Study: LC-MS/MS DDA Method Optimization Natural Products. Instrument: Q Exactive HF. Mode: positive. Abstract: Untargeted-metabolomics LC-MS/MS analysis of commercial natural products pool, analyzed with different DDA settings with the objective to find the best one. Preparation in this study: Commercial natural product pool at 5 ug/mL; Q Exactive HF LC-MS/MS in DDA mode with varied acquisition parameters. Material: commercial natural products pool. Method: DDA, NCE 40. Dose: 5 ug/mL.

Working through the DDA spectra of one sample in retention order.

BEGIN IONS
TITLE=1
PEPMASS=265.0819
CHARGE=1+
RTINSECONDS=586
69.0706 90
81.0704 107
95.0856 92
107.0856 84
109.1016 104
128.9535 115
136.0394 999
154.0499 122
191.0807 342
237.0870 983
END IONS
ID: Assigned ions: 237.0870 C11H13N2O4+, 191.0807 C10H11N2O2+, 154.0499 C7H8NO3+, 136.0394 C7H6NO2+. Ion formula C12H13N2O5+; adduct and structure open.
Candidates, with the chance of each: CC1OC(=O)C1NC(=O)c1cccc(NC=O)c1O as [M+H]+ (in silico) 0.07 | Streptomyceamide B, CC1OC(=O)c2cccc(NC=O)c2OC(=O)C1N as [M+H]+ 0.07 | N-(3-formamido-2-hydroxybenzoyl)-l-threonine, CC(O)C(NC(=O)c1cccc(NC=O)c1O)C(=O)O as [M+H-H2O]+ 0.06 | CC1OC(c2cccc(NC=O)c2O)=NC1C(=O)O as [M+H]+ (in silico) 0.06 | not listed 0.74

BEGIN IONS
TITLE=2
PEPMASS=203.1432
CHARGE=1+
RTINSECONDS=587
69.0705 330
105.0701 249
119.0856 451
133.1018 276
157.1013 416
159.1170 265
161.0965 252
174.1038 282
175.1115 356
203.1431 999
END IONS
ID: Ion formula C14H19O+; adduct and structure open.

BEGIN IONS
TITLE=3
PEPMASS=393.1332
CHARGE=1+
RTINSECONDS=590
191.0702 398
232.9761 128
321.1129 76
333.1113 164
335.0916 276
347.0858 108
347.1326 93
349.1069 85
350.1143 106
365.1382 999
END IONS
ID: Ion formula C23H21O6+; adduct and structure open. Class: Isoflavonoids.

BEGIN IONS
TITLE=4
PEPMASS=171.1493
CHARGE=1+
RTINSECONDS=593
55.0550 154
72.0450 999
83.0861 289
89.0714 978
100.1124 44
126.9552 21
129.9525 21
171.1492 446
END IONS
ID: Main product ions: 100.1124 C6H14N+, 89.0714 C3H9N2O+, 83.0861 C6H11+, 72.0450 C3H6NO+, 55.0550 C4H7+. C9H19N2O+; most likely C9H18N2O as [M+H]+. No structure assigned.
Candidates for C9H18N2O [M+H]+, with the chance of each: 3-Cyclohexyl-1,1-dimethylurea, CN(C)C(=O)NC1CCCCC1 0.15 | not listed 0.85

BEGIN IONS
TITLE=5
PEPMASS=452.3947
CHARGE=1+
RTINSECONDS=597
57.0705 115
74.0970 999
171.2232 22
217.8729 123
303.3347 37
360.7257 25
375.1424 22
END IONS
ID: Unknown.

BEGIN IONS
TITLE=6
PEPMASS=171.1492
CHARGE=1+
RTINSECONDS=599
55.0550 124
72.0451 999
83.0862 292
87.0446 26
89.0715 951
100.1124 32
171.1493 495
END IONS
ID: C9H19N2O+; most likely C9H18N2O as [M+H]+. No structure assigned.
Candidates for C9H18N2O [M+H]+, with the chance of each: 3-Cyclohexyl-1,1-dimethylurea, CN(C)C(=O)NC1CCCCC1 0.15 | not listed 0.85

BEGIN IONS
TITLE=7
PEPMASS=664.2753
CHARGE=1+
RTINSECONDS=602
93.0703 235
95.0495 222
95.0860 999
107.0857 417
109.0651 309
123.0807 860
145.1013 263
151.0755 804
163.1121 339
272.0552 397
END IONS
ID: Peaks explained: 272.0552 C14H10NO5+, 163.1121 C11H15O+, 151.0755 C9H11O2+, 123.0807 C8H11O+, 107.0857 C8H11+, 95.0860 C7H11+. Ion formula C36H42NO11+; adduct and structure open.

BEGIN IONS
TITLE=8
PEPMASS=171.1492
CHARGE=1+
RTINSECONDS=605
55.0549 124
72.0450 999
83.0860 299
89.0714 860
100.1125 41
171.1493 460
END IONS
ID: C9H19N2O+; most likely C9H18N2O as [M+H]+. No structure assigned.
Candidates for C9H18N2O [M+H]+, with the chance of each: 3-Cyclohexyl-1,1-dimethylurea, CN(C)C(=O)NC1CCCCC1 0.15 | not listed 0.85

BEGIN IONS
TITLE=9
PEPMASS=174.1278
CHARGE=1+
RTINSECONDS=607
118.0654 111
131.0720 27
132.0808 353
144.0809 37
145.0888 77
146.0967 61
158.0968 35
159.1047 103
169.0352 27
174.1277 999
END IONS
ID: Level 2: 2,2,4-Trimethyl-1,2-dihydroquinoline | C12H15N | [M+H]+ | CC1=CC(C)(C)Nc2ccccc21. Compound class: Organoheterocyclic compounds > Quinolines and derivatives.

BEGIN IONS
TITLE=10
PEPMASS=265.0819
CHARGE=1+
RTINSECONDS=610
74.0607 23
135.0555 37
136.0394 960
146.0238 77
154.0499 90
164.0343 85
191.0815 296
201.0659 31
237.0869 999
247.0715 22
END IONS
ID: Fragments: 237.0869 C11H13N2O4+, 191.0815 C10H11N2O2+, 154.0499 C7H8NO3+, 136.0394 C7H6NO2+. Ion formula C12H13N2O5+; adduct and structure open. May be an in-source fragment.

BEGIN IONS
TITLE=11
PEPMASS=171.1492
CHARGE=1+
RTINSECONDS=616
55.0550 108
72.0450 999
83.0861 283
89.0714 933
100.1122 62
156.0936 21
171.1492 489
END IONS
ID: C9H19N2O+; most likely C9H18N2O as [M+H]+. No structure assigned.
Candidates for C9H18N2O [M+H]+, with the chance of each: 3-Cyclohexyl-1,1-dimethylurea, CN(C)C(=O)NC1CCCCC1 0.15 | not listed 0.85

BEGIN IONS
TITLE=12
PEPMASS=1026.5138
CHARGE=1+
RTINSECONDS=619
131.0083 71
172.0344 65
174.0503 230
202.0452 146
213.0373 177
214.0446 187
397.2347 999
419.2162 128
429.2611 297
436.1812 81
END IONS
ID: No confident match or formula.

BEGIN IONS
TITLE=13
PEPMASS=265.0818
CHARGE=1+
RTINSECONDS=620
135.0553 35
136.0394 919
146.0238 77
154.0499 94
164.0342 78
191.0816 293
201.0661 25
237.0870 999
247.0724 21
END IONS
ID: Fragments: 237.0870 C11H13N2O4+, 136.0394 C7H6NO2+. Ion formula C12H13N2O5+; adduct and structure open. May be an in-source fragment.

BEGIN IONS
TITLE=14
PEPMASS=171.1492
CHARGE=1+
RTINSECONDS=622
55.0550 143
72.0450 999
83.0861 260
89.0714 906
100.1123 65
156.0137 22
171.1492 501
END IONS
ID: Main product ions: 89.0714 C3H9N2O+, 83.0861 C6H11+, 72.0450 C3H6NO+. C9H19N2O+; most likely C9H18N2O as [M+H]+. No structure assigned.
Candidates for C9H18N2O [M+H]+, with the chance of each: 3-Cyclohexyl-1,1-dimethylurea, CN(C)C(=O)NC1CCCCC1 0.15 | not listed 0.85

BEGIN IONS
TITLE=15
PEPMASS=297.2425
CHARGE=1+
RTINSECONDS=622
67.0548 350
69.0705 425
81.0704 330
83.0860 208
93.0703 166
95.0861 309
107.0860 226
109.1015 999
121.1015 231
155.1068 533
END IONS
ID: Main product ions: 155.1068 C9H15O2+, 109.1015 C8H13+, 95.0861 C7H11+, 81.0704 C6H9+, 69.0705 C5H9+, 67.0548 C5H7+. Ion formula C18H33O3+; adduct and structure open.

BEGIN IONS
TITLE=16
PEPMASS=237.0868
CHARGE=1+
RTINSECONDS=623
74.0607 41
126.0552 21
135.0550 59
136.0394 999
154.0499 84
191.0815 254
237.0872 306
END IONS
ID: Ion formula C11H13N2O4+; adduct and structure open. May be an in-source fragment.

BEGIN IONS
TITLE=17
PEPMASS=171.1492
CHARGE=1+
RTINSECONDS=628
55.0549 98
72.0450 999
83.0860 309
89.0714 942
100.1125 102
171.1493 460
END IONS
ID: C9H19N2O+; most likely C9H18N2O as [M+H]+. No structure assigned.
Candidates for C9H18N2O [M+H]+, with the chance of each: 3-Cyclohexyl-1,1-dimethylurea, CN(C)C(=O)NC1CCCCC1 0.15 | not listed 0.85

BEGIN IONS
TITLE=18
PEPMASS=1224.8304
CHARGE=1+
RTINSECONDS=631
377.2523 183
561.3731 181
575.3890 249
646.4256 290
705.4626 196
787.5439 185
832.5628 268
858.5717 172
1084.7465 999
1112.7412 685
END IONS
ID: Main product ions: 1112.7412 C55H99N11NaO11+, 1084.7465 C54H99N11NaO10+. C62H111N11NaO12+; most likely C62H111N11O12 as [M+Na]+. No structure assigned.

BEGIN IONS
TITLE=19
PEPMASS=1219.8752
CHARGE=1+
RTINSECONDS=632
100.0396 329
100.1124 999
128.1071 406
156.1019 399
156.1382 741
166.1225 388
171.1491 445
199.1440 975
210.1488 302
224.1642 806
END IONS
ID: C62H115N12O12+; most likely C62H111N11O12 as [M+NH4]+. No structure assigned. Class: Peptidomimetics.

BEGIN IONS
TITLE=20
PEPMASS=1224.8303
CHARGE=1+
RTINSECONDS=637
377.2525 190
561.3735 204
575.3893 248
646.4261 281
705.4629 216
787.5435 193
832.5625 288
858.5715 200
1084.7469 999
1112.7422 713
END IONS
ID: C62H111N11NaO12+; most likely C62H111N11O12 as [M+Na]+. No structure assigned.
